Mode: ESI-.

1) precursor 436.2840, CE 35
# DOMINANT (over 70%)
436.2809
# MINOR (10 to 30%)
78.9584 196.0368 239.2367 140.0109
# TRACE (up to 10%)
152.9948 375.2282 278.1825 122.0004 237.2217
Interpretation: The ion is C21H43NO6P-. tR 12.3 min.
Fragment ions: 78.9584 = O3P- | 122.0004 = C2H5NO3P- | 140.0109 = C2H7NO4P- | 152.9948 = C3H6O5P- | 196.0368 = C5H11NO5P- | 237.2217 = C16H29O- | 239.2367 = C16H31O- | 375.2282 = C19H36O5P- (loss of C2H7NO) | 436.2809 = precursor

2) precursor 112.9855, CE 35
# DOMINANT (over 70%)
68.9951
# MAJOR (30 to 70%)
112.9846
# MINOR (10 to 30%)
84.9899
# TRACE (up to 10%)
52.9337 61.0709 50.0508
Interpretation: Likely formula C2HF3O2 ([M-H]-, ion C2F3O2-). tR 12.3 min.
Fragment ions: 68.9951 = CF3- (loss of CO2) | 84.9899 = CF3O- (loss of CO) | 112.9846 = precursor
Structure candidates for C2HF3O2 [M-H]-, most likely first: Trifluoroacetic acid, O=C(O)C(F)(F)F (0.48) | 2,2-difluoro-2-hydroxyacetyl fluoride, O=C(F)C(O)(F)F (0.21) | other (0.31)

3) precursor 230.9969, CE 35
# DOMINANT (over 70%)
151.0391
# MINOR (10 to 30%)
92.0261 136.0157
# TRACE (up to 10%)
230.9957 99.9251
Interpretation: Likely formula C8H8O6S ([M-H]-, ion C8H7O6S-). tR 12.3 min.
Fragment ions: 92.0261 = C6H4O-• | 136.0157 = C7H4O3-• | 151.0391 = C8H7O3- (loss of SO3) | 230.9957 = precursor
Structure candidates for C8H8O6S [M-H]-, most likely first: methyl-4-hydroxybenzoate O-sulfate, COC(=O)c1ccc(OS(=O)(=O)O)cc1 (0.49) | Vanillin-4-sulfate, COc1cc(C=O)ccc1OS(=O)(=O)O (0.04) | COC(=O)c1cccc(OS(=O)(=O)O)c1 (in silico) (0.03) | other (0.44)

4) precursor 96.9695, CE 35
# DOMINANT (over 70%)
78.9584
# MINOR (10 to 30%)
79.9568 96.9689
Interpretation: The ion is H2O4P-. May be an in-source fragment. tR 12.3 min.
Fragment ions: 78.9584 = O3P- (loss of H2O) | 96.9689 = precursor

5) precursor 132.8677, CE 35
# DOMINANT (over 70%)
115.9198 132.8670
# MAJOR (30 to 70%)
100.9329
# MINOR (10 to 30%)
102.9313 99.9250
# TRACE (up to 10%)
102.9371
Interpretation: Not annotated. tR 12.4 min.

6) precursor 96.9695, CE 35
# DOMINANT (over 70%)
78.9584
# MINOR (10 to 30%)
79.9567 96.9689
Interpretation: The ion is H2O4P-. May be an in-source fragment. tR 12.4 min.
Fragment ions: 78.9584 = O3P- (loss of H2O) | 96.9689 = precursor

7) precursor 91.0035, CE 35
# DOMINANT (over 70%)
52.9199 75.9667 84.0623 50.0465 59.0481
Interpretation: No confident match or formula. tR 12.4 min.

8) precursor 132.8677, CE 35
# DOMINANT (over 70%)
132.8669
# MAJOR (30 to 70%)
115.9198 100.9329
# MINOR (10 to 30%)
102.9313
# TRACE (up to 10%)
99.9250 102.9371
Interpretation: Unknown. tR 12.5 min.

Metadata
Organism: Homo sapiens
Mass spectrometer: Thermo Fusion Tribrid Orbitrap
Study design: The study examines how faecal microbiota transplantation combined with an anti-inflammatory diet changes the mucosal metabolome in ulcerative colitis. Recto-sigmoidal biopsies were taken from non-IBD controls and from patients before and after 7 weekly FMT-AID sessions.
Clinical group: non-IBD control
Treatment: none (non-IBD control)
Material: colon biopsy
This injection: factor: Control; sample source: Biopsy
Dataset: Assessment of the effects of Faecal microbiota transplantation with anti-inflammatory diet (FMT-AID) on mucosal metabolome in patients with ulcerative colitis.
